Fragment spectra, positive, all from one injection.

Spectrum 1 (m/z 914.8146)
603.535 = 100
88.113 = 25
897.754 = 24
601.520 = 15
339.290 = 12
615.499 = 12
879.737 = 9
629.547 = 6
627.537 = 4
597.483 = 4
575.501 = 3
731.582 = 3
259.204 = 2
The ion is C58H108NO6+. Eluted at 10.0 min.
Fragment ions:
339.290: C21H39O3+
601.520: C39H69O4+
603.535: C39H71O4+
615.499: C39H67O5+
627.537: C41H71O4+
629.547: C41H73O4+

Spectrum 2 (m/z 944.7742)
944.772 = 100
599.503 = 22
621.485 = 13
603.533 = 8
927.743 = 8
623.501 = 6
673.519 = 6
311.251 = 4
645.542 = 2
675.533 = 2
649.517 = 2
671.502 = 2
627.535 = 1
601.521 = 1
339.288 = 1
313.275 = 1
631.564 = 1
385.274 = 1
triacylglycerol; TG 58:10; C61H98O6; [M+NH4]+. Only the total of carbons and double bonds is known. Eluted at 10.0 min.
Fragment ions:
313.275: C19H37O3+
339.288: C21H39O3+
385.274: C25H37O3+
599.503: C39H67O4+
601.521: C39H69O4+
603.533: C39H71O4+
621.485: C41H65O4+
623.501: C41H67O4+
627.535: C41H71O4+
631.564: C41H75O4+
645.542: C41H73O5+
649.517: C43H69O4+
671.502: C45H67O4+
673.519: C45H69O4+
675.533: C45H71O4+
927.743: C61H99O6+ (NH3 lost)
944.772: precursor

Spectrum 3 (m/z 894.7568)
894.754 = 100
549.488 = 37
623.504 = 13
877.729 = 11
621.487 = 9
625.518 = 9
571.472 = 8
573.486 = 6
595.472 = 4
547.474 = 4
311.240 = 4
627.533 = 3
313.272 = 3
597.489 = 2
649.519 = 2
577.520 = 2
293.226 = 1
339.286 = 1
[M+NH4]+ of TG 54:7, C57H96O6 (rule-based lipid annotation). Only the total of carbons and double bonds is known. Eluted at 10.1 min.
Fragment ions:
313.272: C19H37O3+
547.474: C35H63O4+
549.488: C35H65O4+
571.472: C37H63O4+
573.486: C37H65O4+
577.520: C37H69O4+
595.472: C39H63O4+
597.489: C39H65O4+
621.487: C41H65O4+
623.504: C41H67O4+
625.518: C41H69O4+
627.533: C41H71O4+
649.519: C43H69O4+
877.729: C57H97O6+ (NH3 lost)
894.754: precursor

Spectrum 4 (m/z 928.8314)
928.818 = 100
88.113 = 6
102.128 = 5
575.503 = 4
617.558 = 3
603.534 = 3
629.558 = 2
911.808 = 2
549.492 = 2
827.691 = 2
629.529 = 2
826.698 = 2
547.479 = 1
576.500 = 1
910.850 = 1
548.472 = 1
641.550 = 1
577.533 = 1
The ion is C59H110NO6+. Eluted at 10.1 min.
Fragment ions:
575.503: C37H67O4+
576.500: C36H66NO4+
603.534: C39H71O4+
641.550: C42H73O4+
911.808: C59H107O6+ (NH3 lost)

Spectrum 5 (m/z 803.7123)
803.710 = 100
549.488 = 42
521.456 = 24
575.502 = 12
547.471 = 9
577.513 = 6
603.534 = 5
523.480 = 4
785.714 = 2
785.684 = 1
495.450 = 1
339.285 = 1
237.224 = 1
Tentative composition C51H95O6+. Eluted at 10.1 min.
Fragment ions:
521.456: C33H61O4+
547.471: C35H63O4+
549.488: C35H65O4+
575.502: C37H67O4+
603.534: C39H71O4+
803.710: precursor

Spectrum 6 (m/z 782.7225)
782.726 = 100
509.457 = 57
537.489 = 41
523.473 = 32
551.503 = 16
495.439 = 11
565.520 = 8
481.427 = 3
triacylglycerol; TG 45:0; C48H92O6; [M+NH4]+. Only the total of carbons and double bonds is known. Eluted at 10.2 min.
Fragment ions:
481.427: C30H57O4+
495.439: C31H59O4+
509.457: C32H61O4+
523.473: C33H63O4+
537.489: C34H65O4+
551.503: C35H67O4+
565.520: C36H69O4+
782.726: precursor

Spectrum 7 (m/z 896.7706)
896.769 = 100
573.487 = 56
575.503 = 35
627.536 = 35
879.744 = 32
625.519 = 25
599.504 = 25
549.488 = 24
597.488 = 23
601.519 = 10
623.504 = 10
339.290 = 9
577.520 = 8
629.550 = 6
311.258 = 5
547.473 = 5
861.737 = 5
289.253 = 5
Level 3: TG 54:6 | C57H98O6 | [M+NH4]+. Eluted at 10.2 min.
Fragment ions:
289.253: C20H33O+
311.258: C19H35O3+
339.290: C21H39O3+
547.473: C35H63O4+
549.488: C35H65O4+
573.487: C37H65O4+
575.503: C37H67O4+
577.520: C37H69O4+
597.488: C39H65O4+
599.504: C39H67O4+
601.519: C39H69O4+
623.504: C41H67O4+
625.519: C41H69O4+
627.536: C41H71O4+
629.550: C41H73O4+
861.737: C57H97O5+ (H2O + NH3 lost)
879.744: C57H99O6+ (NH3 lost)
896.769: precursor

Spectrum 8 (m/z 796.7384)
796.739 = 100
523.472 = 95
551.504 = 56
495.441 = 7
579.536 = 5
Level 3: TG 46:0 | C49H94O6 | [M+NH4]+. Eluted at 10.3 min.
Fragment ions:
495.441: C31H59O4+
523.472: C33H63O4+
551.504: C35H67O4+
579.536: C37H71O4+
796.739: precursor

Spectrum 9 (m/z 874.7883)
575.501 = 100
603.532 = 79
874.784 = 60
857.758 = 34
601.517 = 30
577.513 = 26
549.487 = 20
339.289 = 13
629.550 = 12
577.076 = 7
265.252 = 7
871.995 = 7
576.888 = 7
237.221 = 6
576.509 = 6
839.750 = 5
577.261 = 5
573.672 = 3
Lipid: TG 52:3 (C55H100O6, [M+NH4]+). Eluted at 10.4 min.
Fragment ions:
237.221: C16H29O+
265.252: C18H33O+
339.289: C21H39O3+
549.487: C35H65O4+
575.501: C37H67O4+
601.517: C39H69O4+
603.532: C39H71O4+
629.550: C41H73O4+
839.750: C55H99O5+ (H2O + NH3 lost)
857.758: C55H101O6+ (NH3 lost)
874.784: precursor

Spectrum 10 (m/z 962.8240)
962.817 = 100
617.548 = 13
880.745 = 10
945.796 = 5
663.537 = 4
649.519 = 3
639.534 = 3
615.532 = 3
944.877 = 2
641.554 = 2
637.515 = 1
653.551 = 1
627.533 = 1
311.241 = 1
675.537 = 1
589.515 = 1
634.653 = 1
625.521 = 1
C62H108NO6+; most likely C62H104O6 as [M+NH4]+. No structure assigned. Eluted at 10.4 min.
Fragment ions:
589.515: C38H69O4+
615.532: C40H71O4+
617.548: C40H73O4+
625.521: C41H69O4+
627.533: C41H71O4+
634.653: C42H84NO2+
637.515: C42H69O4+
639.534: C42H71O4+
641.554: C45H71NO+•
649.519: C43H69O4+
653.551: C43H73O4+
663.537: C44H71O4+
675.537: C45H71O4+
962.817: precursor

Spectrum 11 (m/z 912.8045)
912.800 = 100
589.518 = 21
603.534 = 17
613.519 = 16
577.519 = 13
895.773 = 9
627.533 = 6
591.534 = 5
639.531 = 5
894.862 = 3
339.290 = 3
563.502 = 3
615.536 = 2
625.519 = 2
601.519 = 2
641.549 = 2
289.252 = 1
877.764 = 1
Level 3: TG 55:5 | C58H102O6 | [M+NH4]+. Sum composition; the individual chains are not resolved. Eluted at 10.5 min.
Fragment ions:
289.252: C20H33O+
339.290: C21H39O3+
563.502: C36H67O4+
577.519: C37H69O4+
589.518: C38H69O4+
591.534: C38H71O4+
601.519: C39H69O4+
603.534: C39H71O4+
613.519: C40H69O4+
615.536: C40H71O4+
625.519: C41H69O4+
627.533: C41H71O4+
639.531: C42H71O4+
641.549: C42H73O4+
877.764: C58H101O5+ (H2O + NH3 lost)
895.773: C58H103O6+ (NH3 lost)
912.800: precursor

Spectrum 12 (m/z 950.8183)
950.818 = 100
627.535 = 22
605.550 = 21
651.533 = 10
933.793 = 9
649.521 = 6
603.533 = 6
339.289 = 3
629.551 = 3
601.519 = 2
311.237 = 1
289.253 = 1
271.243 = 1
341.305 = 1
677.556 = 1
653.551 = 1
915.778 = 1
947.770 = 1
triacylglycerol; TG 58:7; C61H104O6; [M+NH4]+. Sum composition; the individual chains are not resolved. Eluted at 10.5 min.
Fragment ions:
271.243: C20H31+
289.253: C20H33O+
311.237: C22H31O+
339.289: C21H39O3+
341.305: C21H41O3+
601.519: C39H69O4+
603.533: C39H71O4+
605.550: C39H73O4+
627.535: C41H71O4+
629.551: C41H73O4+
649.521: C43H69O4+
651.533: C43H71O4+
933.793: C61H105O6+ (NH3 lost)
950.818: precursor

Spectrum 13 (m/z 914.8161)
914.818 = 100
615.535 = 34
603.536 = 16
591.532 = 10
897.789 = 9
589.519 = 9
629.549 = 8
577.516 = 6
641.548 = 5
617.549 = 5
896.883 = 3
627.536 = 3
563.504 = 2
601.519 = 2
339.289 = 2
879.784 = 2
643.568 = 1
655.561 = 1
Lipid: TG 55:4 (C58H104O6, [M+NH4]+). Only the total of carbons and double bonds is known. Eluted at 10.5 min.
Fragment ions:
339.289: C21H39O3+
563.504: C36H67O4+
577.516: C37H69O4+
589.519: C38H69O4+
591.532: C38H71O4+
601.519: C39H69O4+
603.536: C39H71O4+
615.535: C40H71O4+
617.549: C40H73O4+
627.536: C41H71O4+
629.549: C41H73O4+
641.548: C42H73O4+
879.784: C58H103O5+ (H2O + NH3 lost)
897.789: C58H105O6+ (NH3 lost)
914.818: precursor

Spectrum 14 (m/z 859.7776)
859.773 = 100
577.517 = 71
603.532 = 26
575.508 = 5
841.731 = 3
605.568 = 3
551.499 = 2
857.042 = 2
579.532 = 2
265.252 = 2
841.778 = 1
C55H103O6+; most likely C55H102O6 as [M+H]+. No structure assigned. Eluted at 10.6 min.
Fragment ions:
577.517: C37H69O4+
603.532: C39H71O4+
859.773: precursor

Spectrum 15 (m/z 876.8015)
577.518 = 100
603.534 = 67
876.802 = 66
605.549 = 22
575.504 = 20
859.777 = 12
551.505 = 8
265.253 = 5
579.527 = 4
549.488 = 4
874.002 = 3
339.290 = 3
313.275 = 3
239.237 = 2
triacylglycerol; TG 52:2; C55H102O6; [M+NH4]+. Only the total of carbons and double bonds is known. Eluted at 10.6 min.
Fragment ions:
265.253: C18H33O+
551.505: C35H67O4+
575.504: C37H67O4+
577.518: C37H69O4+
603.534: C39H71O4+
605.549: C39H73O4+
859.777: C55H103O6+ (NH3 lost)
876.802: precursor

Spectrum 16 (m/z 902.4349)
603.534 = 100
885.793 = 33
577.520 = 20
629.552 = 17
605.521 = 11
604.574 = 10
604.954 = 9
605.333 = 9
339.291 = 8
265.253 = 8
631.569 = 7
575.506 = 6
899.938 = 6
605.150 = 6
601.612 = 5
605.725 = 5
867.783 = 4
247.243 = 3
Unassigned. Eluted at 10.6 min.

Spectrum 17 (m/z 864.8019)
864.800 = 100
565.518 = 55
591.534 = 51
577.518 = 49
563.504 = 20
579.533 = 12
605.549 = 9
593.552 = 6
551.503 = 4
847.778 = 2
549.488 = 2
Level 3: TG 51:1 | C54H102O6 | [M+NH4]+. Eluted at 10.7 min.
Fragment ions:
551.503: C35H67O4+
563.504: C36H67O4+
565.518: C36H69O4+
577.518: C37H69O4+
579.533: C37H71O4+
591.534: C38H71O4+
593.552: C38H73O4+
605.549: C39H73O4+
864.800: precursor

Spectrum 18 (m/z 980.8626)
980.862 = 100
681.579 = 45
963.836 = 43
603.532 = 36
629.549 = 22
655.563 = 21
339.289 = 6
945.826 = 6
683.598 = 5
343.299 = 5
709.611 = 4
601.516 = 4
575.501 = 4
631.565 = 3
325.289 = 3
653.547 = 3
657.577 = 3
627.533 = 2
Level 3: TG 60:6 | C63H110O6 | [M+NH4]+. Sum composition; the individual chains are not resolved. Eluted at 10.7 min.
Fragment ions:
325.289: C24H37+
339.289: C21H39O3+
343.299: C24H39O+
575.501: C37H67O4+
601.516: C39H69O4+
603.532: C39H71O4+
627.533: C41H71O4+
629.549: C41H73O4+
631.565: C41H75O4+
653.547: C43H73O4+
655.563: C43H75O4+
681.579: C45H77O4+
683.598: C45H79O4+
709.611: C47H81O4+
945.826: C63H109O5+ (H2O + NH3 lost)
963.836: C63H111O6+ (NH3 lost)
980.862: precursor

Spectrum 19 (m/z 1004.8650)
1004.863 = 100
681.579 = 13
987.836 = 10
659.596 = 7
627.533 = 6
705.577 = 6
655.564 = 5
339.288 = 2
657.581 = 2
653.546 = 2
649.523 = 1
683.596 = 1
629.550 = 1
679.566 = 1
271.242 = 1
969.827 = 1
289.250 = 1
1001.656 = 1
[M+NH4]+ of TG 62:8, C65H110O6 (rule-based lipid annotation). Eluted at 10.7 min.
Fragment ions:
271.242: C20H31+
339.288: C21H39O3+
627.533: C41H71O4+
629.550: C41H73O4+
649.523: C43H69O4+
653.546: C43H73O4+
655.564: C43H75O4+
657.581: C43H77O4+
659.596: C43H79O4+
679.566: C45H75O4+
681.579: C45H77O4+
683.596: C45H79O4+
969.827: C65H109O5+ (H2O + NH3 lost)
987.836: C65H111O6+ (NH3 lost)
1004.863: precursor

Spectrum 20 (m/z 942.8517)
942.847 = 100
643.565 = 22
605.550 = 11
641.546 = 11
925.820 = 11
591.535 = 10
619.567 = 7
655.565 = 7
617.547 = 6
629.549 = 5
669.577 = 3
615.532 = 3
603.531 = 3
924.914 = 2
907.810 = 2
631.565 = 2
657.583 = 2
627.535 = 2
triacylglycerol; TG 57:4; C60H108O6; [M+NH4]+. Eluted at 10.8 min.
Fragment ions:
591.535: C38H71O4+
603.531: C39H71O4+
605.550: C39H73O4+
615.532: C40H71O4+
617.547: C40H73O4+
619.567: C40H75O4+
627.535: C41H71O4+
629.549: C41H73O4+
631.565: C41H75O4+
641.546: C42H73O4+
643.565: C42H75O4+
655.565: C43H75O4+
657.583: C43H77O4+
907.810: C60H107O5+ (H2O + NH3 lost)
925.820: C60H109O6+ (NH3 lost)
942.847: precursor

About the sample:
Sample origin: Homo sapiens
Dose: 200 uM
Time: 24 hours
Method: positive mode QTOF
Material: cells
Medium: delipidated serum DMEM
Treatment: BSA-oleic acid
Genotype: empty vector
Strain: HuH-7_Lok
Project: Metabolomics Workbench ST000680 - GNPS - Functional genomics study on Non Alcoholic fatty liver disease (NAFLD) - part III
